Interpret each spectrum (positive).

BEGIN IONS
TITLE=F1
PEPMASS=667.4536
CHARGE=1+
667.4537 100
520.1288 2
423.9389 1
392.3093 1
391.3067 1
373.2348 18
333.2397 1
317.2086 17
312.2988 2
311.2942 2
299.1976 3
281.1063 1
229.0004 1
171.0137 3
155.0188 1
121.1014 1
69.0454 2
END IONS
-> C39H64NaO7+; most likely C39H64O7 as [M+Na]+. No structure assigned. tR 7.7 min.
Candidates for C39H64O7 [M+Na]+, with the chance of each: DG(9D3/9D3/0:0), CCCc1oc(CCCCCCCCC(=O)OCC(CO)OC(=O)CCCCCCCCc2oc(CCC)c(C)c2C)c(C)c1C: 48%; CCCCCCc1ccc(CCCCCCCC(=O)OCC(O)COC(=O)CCCCCCCc2ccc(CCCCCC)o2)o1: 4%; not listed: 48%
Annotated peaks: 667.4537 C39H64NaO7+ precursor; 391.3067 C21H43O6+; 373.2348 C21H34NaO4+; 333.2397 C19H34NaO3+; 317.2086 C18H30NaO3+; 311.2942 C20H39O2+; 299.1976 C18H28NaO2+; 155.0188 C3H7O7+; 121.1014 C9H13+

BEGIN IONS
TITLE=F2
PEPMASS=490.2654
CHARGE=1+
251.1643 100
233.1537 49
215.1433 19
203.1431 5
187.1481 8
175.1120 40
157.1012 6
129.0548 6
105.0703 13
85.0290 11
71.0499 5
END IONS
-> C23H40NO10+; most likely C23H36O10 as [M+NH4]+. No structure assigned. Likely class: Prenol lipids. tR 4.9 min.
Annotated peaks: 251.1643 C15H23O3+; 233.1537 C15H21O2+; 215.1433 C15H19O+; 203.1431 C14H19O+; 187.1481 C14H19+; 175.1120 C12H15O+; 157.1012 C12H13+; 129.0548 C6H9O3+; 105.0703 C8H9+; 85.0290 C4H5O2+; 71.0499 C4H7O+

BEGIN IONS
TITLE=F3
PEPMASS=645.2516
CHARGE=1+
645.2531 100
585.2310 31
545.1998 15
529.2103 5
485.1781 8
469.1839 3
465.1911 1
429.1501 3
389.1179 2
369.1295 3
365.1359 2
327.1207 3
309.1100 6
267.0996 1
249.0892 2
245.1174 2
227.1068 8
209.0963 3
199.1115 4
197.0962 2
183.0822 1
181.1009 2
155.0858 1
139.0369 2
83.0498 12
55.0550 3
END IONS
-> C31H42NaO13+; most likely C31H42O13 as [M+Na]+. No structure assigned. tR 7.6 min.
Annotated peaks: 645.2531 C31H42NaO13+ precursor; 585.2310 C29H38NaO11+ (loss of C2H4O2); 485.1781 C24H30NaO9+ (loss of C7H12O4); 465.1911 C25H30NaO7+ (loss of C6H12O6); 369.1295 C19H22NaO6+; 365.1359 C20H22NaO5+; 327.1207 C17H20NaO5+; 309.1100 C17H18NaO4+; 267.0996 C15H16NaO3+; 249.0892 C15H14NaO2+; 245.1174 C15H17O3+; 227.1068 C15H15O2+; 209.0963 C15H13O+; 199.1115 C14H15O+; 197.0962 C14H13O+; 181.1009 C14H13+; 155.0858 C12H11+; 139.0369 C5H8NaO3+; 83.0498 C5H7O+; 55.0550 C4H7+

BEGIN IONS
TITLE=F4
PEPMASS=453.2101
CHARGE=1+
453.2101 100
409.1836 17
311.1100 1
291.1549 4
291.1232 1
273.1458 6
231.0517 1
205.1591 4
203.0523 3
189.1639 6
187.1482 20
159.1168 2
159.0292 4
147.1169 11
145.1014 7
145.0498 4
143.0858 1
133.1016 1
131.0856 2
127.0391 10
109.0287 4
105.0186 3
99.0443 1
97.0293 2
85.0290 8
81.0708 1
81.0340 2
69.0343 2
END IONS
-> Composition C23H33O9+; not identified further. tR 4.7 min.
Annotated peaks: 453.2101 C23H33O9+ precursor; 291.1232 C16H19O5+ (loss of C7H14O4); 205.1591 C14H21O+; 189.1639 C14H21+; 187.1482 C14H19+; 159.1168 C12H15+; 159.0292 C6H7O5+; 147.1169 C11H15+; 145.1014 C11H13+; 145.0498 C6H9O4+; 143.0858 C11H11+; 133.1016 C10H13+; 131.0856 C10H11+; 127.0391 C6H7O3+; 109.0287 C6H5O2+; 105.0186 C3H5O4+; 99.0443 C5H7O2+; 97.0293 C5H5O2+; 85.0290 C4H5O2+; 81.0708 C6H9+; 81.0340 C5H5O+; 69.0343 C4H5O+

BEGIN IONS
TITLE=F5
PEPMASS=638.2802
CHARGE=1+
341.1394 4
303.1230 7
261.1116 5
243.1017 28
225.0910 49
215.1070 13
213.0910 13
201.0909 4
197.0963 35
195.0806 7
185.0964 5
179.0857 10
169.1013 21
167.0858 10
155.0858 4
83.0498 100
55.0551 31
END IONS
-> C31H44NO13+; most likely C31H40O13 as [M+NH4]+. No structure assigned. Likely class: Prenol lipids. tR 7.7 min.
Annotated peaks: 341.1394 C20H21O5+; 303.1230 C17H19O5+; 261.1116 C15H17O4+; 243.1017 C15H15O3+; 225.0910 C15H13O2+; 215.1070 C14H15O2+; 213.0910 C14H13O2+; 201.0909 C13H13O2+; 197.0963 C14H13O+; 195.0806 C14H11O+; 185.0964 C13H13O+; 179.0857 C14H11+; 169.1013 C13H13+; 167.0858 C13H11+; 155.0858 C12H11+; 83.0498 C5H7O+; 55.0551 C4H7+

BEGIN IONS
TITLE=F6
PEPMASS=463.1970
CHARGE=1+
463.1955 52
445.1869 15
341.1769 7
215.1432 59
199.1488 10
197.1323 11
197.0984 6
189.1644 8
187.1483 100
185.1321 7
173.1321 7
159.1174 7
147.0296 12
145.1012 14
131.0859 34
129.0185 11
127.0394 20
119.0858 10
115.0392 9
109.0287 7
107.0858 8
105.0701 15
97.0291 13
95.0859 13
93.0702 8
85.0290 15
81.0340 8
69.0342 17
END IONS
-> Composition C24H31O9+; not identified further. Likely class: Prenol lipids. tR 5.4 min.
Annotated peaks: 463.1955 C24H31O9+ precursor; 445.1869 C24H29O8+ (loss of H2O); 215.1432 C15H19O+; 199.1488 C15H19+; 197.1323 C15H17+; 189.1644 C14H21+; 187.1483 C14H19+; 185.1321 C14H17+; 173.1321 C13H17+; 159.1174 C12H15+; 147.0296 C5H7O5+; 145.1012 C11H13+; 131.0859 C10H11+; 129.0185 C5H5O4+; 127.0394 C6H7O3+; 119.0858 C9H11+; 115.0392 C5H7O3+; 109.0287 C6H5O2+; 107.0858 C8H11+; 105.0701 C8H9+; 97.0291 C5H5O2+; 95.0859 C7H11+; 93.0702 C7H9+; 85.0290 C4H5O2+; 81.0340 C5H5O+; 69.0342 C4H5O+

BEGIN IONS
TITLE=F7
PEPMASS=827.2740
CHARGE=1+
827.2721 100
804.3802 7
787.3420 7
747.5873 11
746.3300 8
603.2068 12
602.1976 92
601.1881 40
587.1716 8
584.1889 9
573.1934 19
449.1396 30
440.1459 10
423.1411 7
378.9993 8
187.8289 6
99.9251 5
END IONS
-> C39H48NaO18+; most likely C39H48O18 as [M+Na]+. No structure assigned. Likely class: Lignan glycosides. tR 5.1 min.
Annotated peaks: 827.2721 C39H48NaO18+ precursor; 601.1881 C28H34NaO13+; 587.1716 C27H32NaO13+; 573.1934 C27H34NaO12+; 449.1396 C29H21O5+; 423.1411 C22H24NaO7+

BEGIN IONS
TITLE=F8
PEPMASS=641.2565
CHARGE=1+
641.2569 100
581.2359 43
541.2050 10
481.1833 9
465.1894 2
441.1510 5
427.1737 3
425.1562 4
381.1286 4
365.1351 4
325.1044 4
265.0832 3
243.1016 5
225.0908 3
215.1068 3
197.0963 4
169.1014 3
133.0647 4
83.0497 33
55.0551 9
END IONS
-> C32H42NaO12+; most likely C32H42O12 as [M+Na]+. No structure assigned. tR 7.7 min.
Candidates for C32H42O12 [M+Na]+, with the chance of each: CC=C(C)C(=O)OC1C(C)=C2C(C1OC(=O)C=C(C)C)C(C)(OC(C)=O)CC(OC(=O)C(C)=CC)C1(O)C2OC(=O)C1(C)O: 13%; CC=C(C)C(=O)OC1C(C)=C2C(C1OC(=O)C(C)=CC)C(C)(OC(C)=O)CC(OC(=O)C=C(C)C)C1(O)C2OC(=O)C1(C)O: 5%; not listed: 82%
Annotated peaks: 641.2569 C32H42NaO12+ precursor; 581.2359 C30H38NaO10+ (loss of C2H4O2); 481.1833 C25H30NaO8+ (loss of C7H12O4); 441.1510 C22H26NaO8+; 425.1562 C22H26NaO7+; 365.1351 C20H22NaO5+; 325.1044 C17H18NaO5+; 265.0832 C15H14NaO3+; 243.1016 C15H15O3+; 225.0908 C15H13O2+; 215.1068 C14H15O2+; 197.0963 C14H13O+; 169.1014 C13H13+; 133.0647 C9H9O+; 83.0497 C5H7O+; 55.0551 C4H7+

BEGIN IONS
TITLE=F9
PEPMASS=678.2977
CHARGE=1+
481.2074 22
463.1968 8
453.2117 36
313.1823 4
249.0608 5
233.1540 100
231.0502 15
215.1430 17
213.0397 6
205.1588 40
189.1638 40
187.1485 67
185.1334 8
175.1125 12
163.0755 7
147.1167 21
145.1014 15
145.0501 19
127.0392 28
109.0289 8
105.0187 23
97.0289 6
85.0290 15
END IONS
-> C30H48NO16+; most likely C30H44O16 as [M+NH4]+. No structure assigned. Likely class: Prenol lipids. tR 4.7 min.
Annotated peaks: 481.2074 C24H33O10+ (loss of C6H15NO6); 453.2117 C23H33O9+; 249.0608 C9H13O8+; 233.1540 C15H21O2+; 231.0502 C9H11O7+; 215.1430 C15H19O+; 213.0397 C9H9O6+; 205.1588 C14H21O+; 189.1638 C14H21+; 187.1485 C14H19+; 185.1334 C14H17+; 175.1125 C12H15O+; 163.0755 C10H11O2+; 147.1167 C11H15+; 145.1014 C11H13+; 145.0501 C6H9O4+; 127.0392 C6H7O3+; 109.0289 C6H5O2+; 105.0187 C3H5O4+; 97.0289 C5H5O2+; 85.0290 C4H5O2+

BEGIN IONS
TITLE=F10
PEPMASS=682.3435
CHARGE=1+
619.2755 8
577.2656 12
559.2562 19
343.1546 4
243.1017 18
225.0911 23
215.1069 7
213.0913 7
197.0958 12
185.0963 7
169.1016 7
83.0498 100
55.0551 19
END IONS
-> C34H52NO13+; most likely C34H48O13 as [M+NH4]+. No structure assigned. tR 7.6 min.
Annotated peaks: 619.2755 C32H43O12+ (loss of C2H9NO); 577.2656 C30H41O11+ (loss of C4H11NO2); 343.1546 C20H23O5+; 243.1017 C15H15O3+; 225.0911 C15H13O2+; 215.1069 C14H15O2+; 213.0913 C14H13O2+; 197.0958 C14H13O+; 185.0963 C13H13O+; 169.1016 C13H13+; 83.0498 C5H7O+; 55.0551 C4H7+

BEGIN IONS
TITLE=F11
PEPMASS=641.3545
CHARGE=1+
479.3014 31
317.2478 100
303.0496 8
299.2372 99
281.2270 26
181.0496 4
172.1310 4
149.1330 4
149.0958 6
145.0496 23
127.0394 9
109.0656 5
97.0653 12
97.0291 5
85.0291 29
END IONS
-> C33H53O12+; most likely C33H52O12 as [M+H]+. No structure assigned. Likely class: Steroids and steroid derivatives. tR 5.5 min.
Annotated peaks: 479.3014 C27H43O7+ (loss of C6H10O5); 317.2478 C21H33O2+; 303.0496 C15H11O7+; 299.2372 C21H31O+; 281.2270 C21H29+; 181.0496 C9H9O4+; 149.1330 C11H17+; 149.0958 C10H13O+; 145.0496 C6H9O4+; 127.0394 C6H7O3+; 109.0656 C7H9O+; 97.0653 C6H9O+; 97.0291 C5H5O2+; 85.0291 C4H5O2+

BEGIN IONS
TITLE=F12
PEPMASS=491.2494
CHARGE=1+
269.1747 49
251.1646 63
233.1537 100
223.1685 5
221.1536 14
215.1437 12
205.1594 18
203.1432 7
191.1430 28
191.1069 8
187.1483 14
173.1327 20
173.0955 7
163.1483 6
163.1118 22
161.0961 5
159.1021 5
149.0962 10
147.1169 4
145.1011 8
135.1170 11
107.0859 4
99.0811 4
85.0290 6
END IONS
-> C23H39O11+; most likely C23H38O11 as [M+H]+. No structure assigned. tR 4.7 min.
Annotated peaks: 269.1747 C15H25O4+; 251.1646 C15H23O3+; 233.1537 C15H21O2+; 223.1685 C14H23O2+; 221.1536 C14H21O2+; 215.1437 C15H19O+; 205.1594 C14H21O+; 203.1432 C14H19O+; 191.1430 C13H19O+; 191.1069 C12H15O2+; 187.1483 C14H19+; 173.1327 C13H17+; 173.0955 C12H13O+; 163.1483 C12H19+; 163.1118 C11H15O+; 161.0961 C11H13O+; 159.1021 C8H15O3+; 149.0962 C10H13O+; 147.1169 C11H15+; 145.1011 C11H13+; 135.1170 C10H15+; 107.0859 C8H11+; 99.0811 C6H11O+; 85.0290 C4H5O2+

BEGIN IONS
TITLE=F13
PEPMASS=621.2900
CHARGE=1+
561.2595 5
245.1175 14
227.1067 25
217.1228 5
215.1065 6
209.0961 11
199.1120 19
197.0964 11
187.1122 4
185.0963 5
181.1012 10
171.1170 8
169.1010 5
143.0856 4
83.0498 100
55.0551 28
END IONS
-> Composition C32H45O12+; not identified further. tR 7.7 min.
Annotated peaks: 245.1175 C15H17O3+; 227.1067 C15H15O2+; 217.1228 C14H17O2+; 215.1065 C14H15O2+; 209.0961 C15H13O+; 199.1120 C14H15O+; 197.0964 C14H13O+; 187.1122 C13H15O+; 185.0963 C13H13O+; 181.1012 C14H13+; 171.1170 C13H15+; 169.1010 C13H13+; 143.0856 C11H11+; 83.0498 C5H7O+; 55.0551 C4H7+

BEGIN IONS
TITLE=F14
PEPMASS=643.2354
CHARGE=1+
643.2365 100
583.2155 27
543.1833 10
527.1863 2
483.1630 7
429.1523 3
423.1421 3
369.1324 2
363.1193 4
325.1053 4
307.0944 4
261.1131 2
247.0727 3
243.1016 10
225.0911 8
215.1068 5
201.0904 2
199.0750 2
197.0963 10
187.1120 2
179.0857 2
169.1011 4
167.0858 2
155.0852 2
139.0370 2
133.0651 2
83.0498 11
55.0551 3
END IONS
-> C31H40NaO13+; most likely C31H40O13 as [M+Na]+. No structure assigned. Likely class: Prenol lipids. tR 7.7 min.
Annotated peaks: 643.2365 C31H40NaO13+ precursor; 583.2155 C29H36NaO11+ (loss of C2H4O2); 543.1833 C26H32NaO11+ (loss of C5H8O2); 429.1523 C21H26NaO8+; 363.1193 C20H20NaO5+; 325.1053 C17H18NaO5+; 307.0944 C17H16NaO4+; 261.1131 C15H17O4+; 247.0727 C15H12NaO2+; 243.1016 C15H15O3+; 225.0911 C15H13O2+; 215.1068 C14H15O2+; 201.0904 C13H13O2+; 199.0750 C13H11O2+; 197.0963 C14H13O+; 187.1120 C13H15O+; 179.0857 C14H11+; 169.1011 C13H13+; 167.0858 C13H11+; 155.0852 C12H11+; 139.0370 C5H8NaO3+; 133.0651 C9H9O+; 83.0498 C5H7O+; 55.0551 C4H7+

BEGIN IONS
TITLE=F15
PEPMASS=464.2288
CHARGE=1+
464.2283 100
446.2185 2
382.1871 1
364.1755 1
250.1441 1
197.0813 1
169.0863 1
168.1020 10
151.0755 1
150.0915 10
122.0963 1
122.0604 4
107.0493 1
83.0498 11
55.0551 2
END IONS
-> Composition C24H34NO8+; not identified further. tR 5.2 min.
Annotated peaks: 464.2283 C24H34NO8+ precursor; 446.2185 C24H32NO7+ (loss of H2O); 382.1871 C19H28NO7+ (loss of C5H6O); 364.1755 C19H26NO6+ (loss of C5H8O2); 250.1441 C14H20NO3+; 197.0813 C10H13O4+; 169.0863 C9H13O3+; 168.1020 C9H14NO2+; 151.0755 C9H11O2+; 150.0915 C9H12NO+; 122.0963 C8H12N+; 122.0604 C7H8NO+; 107.0493 C7H7O+; 83.0498 C5H7O+; 55.0551 C4H7+

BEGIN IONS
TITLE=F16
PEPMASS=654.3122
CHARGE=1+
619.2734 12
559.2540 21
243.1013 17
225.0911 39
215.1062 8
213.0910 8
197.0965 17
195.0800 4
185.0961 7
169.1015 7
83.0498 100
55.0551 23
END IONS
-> C32H48NO13+; most likely C32H44O13 as [M+NH4]+. No structure assigned. tR 7.6 min.
Annotated peaks: 619.2734 C32H43O12+ (loss of H2O + NH3); 559.2540 C30H39O10+ (loss of C2H9NO3); 243.1013 C15H15O3+; 225.0911 C15H13O2+; 215.1062 C14H15O2+; 213.0910 C14H13O2+; 197.0965 C14H13O+; 195.0800 C14H11O+; 185.0961 C13H13O+; 169.1015 C13H13+; 83.0498 C5H7O+; 55.0551 C4H7+

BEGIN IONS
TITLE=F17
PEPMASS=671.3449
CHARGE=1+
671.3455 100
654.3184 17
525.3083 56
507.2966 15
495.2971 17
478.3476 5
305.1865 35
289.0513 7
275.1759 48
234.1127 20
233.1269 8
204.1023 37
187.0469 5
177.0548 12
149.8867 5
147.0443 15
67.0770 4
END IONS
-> C38H47N4O7+; most likely C38H46N4O7 as [M+H]+. No structure assigned. Likely class: Cinnamic acids and derivatives. tR 4.8 min.
Candidates for C38H46N4O7 [M+H]+, with the chance of each: COc1cc(C=CC(=O)NCCCN(CCCCNCCCNC(=O)C=Cc2ccc(O)cc2)C(=O)C=Cc2ccc(O)cc2)ccc1O (in silico): 9%; COc1cc(C=CC(=O)N(CCCCNCCCNC(=O)C=Cc2ccc(O)cc2)CCCNC(=O)C=Cc2ccc(O)cc2)ccc1O (in silico): 6%; not listed: 85%
Annotated peaks: 671.3455 C38H47N4O7+ precursor; 654.3184 C38H44N3O7+ (loss of NH3); 525.3083 C29H41N4O5+ (loss of C9H6O2); 507.2966 C29H39N4O4+ (loss of C9H8O3); 495.2971 C28H39N4O4+ (loss of C10H8O3); 478.3476 C35H44N+ (loss of C3H3N3O7); 305.1865 C17H25N2O3+; 275.1759 C16H23N2O2+; 234.1127 C13H16NO3+; 204.1023 C12H14NO2+; 187.0469 C5H7N4O4+; 177.0548 C10H9O3+; 147.0443 C9H7O2+

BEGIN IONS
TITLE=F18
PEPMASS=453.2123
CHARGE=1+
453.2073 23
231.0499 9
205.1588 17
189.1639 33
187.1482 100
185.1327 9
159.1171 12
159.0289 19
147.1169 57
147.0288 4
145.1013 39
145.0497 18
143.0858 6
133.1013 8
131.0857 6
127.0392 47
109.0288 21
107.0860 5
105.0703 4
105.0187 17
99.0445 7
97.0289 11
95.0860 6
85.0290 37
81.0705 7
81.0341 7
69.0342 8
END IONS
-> Composition C23H33O9+; not identified further. tR 5.5 min.
Annotated peaks: 453.2073 C23H33O9+ precursor; 231.0499 C9H11O7+; 205.1588 C14H21O+; 189.1639 C14H21+; 187.1482 C14H19+; 185.1327 C14H17+; 159.1171 C12H15+; 159.0289 C6H7O5+; 147.1169 C11H15+; 147.0288 C5H7O5+; 145.1013 C11H13+; 145.0497 C6H9O4+; 143.0858 C11H11+; 133.1013 C10H13+; 131.0857 C10H11+; 127.0392 C6H7O3+; 109.0288 C6H5O2+; 107.0860 C8H11+; 105.0703 C8H9+; 105.0187 C3H5O4+; 99.0445 C5H7O2+; 97.0289 C5H5O2+; 95.0860 C7H11+; 85.0290 C4H5O2+; 81.0705 C6H9+; 81.0341 C5H5O+; 69.0342 C4H5O+

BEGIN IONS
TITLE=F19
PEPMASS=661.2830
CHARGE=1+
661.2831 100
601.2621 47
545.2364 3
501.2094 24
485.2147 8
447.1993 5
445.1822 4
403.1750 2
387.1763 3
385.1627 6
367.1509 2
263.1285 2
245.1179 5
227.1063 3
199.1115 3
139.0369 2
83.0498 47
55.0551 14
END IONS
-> C32H46NaO13+; most likely C32H46O13 as [M+Na]+. No structure assigned. tR 7.7 min.
Annotated peaks: 661.2831 C32H46NaO13+ precursor; 601.2621 C30H42NaO11+ (loss of C2H4O2); 501.2094 C25H34NaO9+ (loss of C7H12O4); 485.2147 C25H34NaO8+ (loss of C7H12O5); 447.1993 C22H32NaO8+; 445.1822 C22H30NaO8+; 387.1763 C20H28NaO6+; 385.1627 C20H26NaO6+; 367.1509 C20H24NaO5+; 263.1285 C15H19O4+; 245.1179 C15H17O3+; 227.1063 C15H15O2+; 199.1115 C14H15O+; 139.0369 C5H8NaO3+; 83.0498 C5H7O+; 55.0551 C4H7+

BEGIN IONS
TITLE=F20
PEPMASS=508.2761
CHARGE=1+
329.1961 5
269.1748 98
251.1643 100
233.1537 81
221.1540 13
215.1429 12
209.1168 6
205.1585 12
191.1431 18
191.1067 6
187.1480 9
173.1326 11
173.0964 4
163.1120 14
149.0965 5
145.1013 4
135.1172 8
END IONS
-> Level 3: related to the [M+NH4]+ ion of Atractyloside A, CC(C)(OC1OC(CO)C(O)C(O)C1O)C1CCC(O)(CO)C2CC(=O)C(C)(O)C2C1, with +C2H2O (+42.0106 Da). Ion C23H42NO11+, neutral C23H38O11. The link is tentative. tR 4.7 min.
Annotated peaks: 269.1748 C15H25O4+; 251.1643 C15H23O3+; 233.1537 C15H21O2+; 215.1429 C15H19O+; 205.1585 C14H21O+; 191.1431 C13H19O+; 191.1067 C12H15O2+; 187.1480 C14H19+; 173.1326 C13H17+; 173.0964 C12H13O+; 163.1120 C11H15O+; 149.0965 C10H13O+; 145.1013 C11H13+; 135.1172 C10H15+

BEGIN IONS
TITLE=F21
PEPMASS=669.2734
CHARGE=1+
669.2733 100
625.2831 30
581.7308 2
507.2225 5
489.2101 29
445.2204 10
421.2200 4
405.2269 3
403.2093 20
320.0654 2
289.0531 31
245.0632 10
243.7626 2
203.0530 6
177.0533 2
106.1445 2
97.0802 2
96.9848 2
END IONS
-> C30H46NaO15+; most likely C30H46O15 as [M+Na]+. No structure assigned. This ion alone may not settle the call. tR 5.1 min.
Annotated peaks: 669.2733 C30H46NaO15+ precursor; 625.2831 C29H46NaO13+ (loss of CO2); 489.2101 C24H34NaO9+ (loss of C6H12O6); 421.2200 C21H34NaO7+; 403.2093 C21H32NaO6+; 289.0531 C9H14NaO9+; 245.0632 C8H14NaO7+; 203.0530 C6H12NaO6+; 177.0533 C8H10NaO3+

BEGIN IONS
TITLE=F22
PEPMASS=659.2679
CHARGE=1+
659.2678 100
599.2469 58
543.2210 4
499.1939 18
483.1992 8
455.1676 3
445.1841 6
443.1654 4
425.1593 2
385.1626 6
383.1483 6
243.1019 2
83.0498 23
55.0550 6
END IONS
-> C32H44NaO13+; most likely C32H44O13 as [M+Na]+. No structure assigned. tR 7.5 min.
Annotated peaks: 659.2678 C32H44NaO13+ precursor; 599.2469 C30H40NaO11+ (loss of C2H4O2); 499.1939 C25H32NaO9+ (loss of C7H12O4); 483.1992 C25H32NaO8+ (loss of C7H12O5); 455.1676 C23H28NaO8+; 385.1626 C20H26NaO6+; 243.1019 C15H15O3+; 83.0498 C5H7O+; 55.0550 C4H7+

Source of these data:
Organism: Arnoglossum plantagineum
Acquired on: Orbitrap Fusion
Sample: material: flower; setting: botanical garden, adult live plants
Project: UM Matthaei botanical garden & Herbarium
Tags: Plant peptides
MassIVE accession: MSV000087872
